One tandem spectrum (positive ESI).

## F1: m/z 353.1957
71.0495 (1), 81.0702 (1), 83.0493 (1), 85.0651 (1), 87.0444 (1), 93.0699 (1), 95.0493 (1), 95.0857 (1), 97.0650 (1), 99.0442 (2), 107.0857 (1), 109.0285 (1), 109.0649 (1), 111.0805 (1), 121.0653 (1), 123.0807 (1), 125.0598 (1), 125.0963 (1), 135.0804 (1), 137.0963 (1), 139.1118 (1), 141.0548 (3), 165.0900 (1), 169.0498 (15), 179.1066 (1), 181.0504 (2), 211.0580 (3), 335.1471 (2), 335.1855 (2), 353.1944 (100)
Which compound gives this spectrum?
Ion C19H29O6+; neutral C19H28O6, RDBE 6; structure open. Retention 125 s.

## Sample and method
Species: Homo sapiens
Instrument: Q Exactive
Study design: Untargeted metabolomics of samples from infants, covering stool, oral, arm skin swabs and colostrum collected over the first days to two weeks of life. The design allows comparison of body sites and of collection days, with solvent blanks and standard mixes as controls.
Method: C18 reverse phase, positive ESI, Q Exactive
Extract: ethanol-water (9:1)
Material: feces
Time: day 2
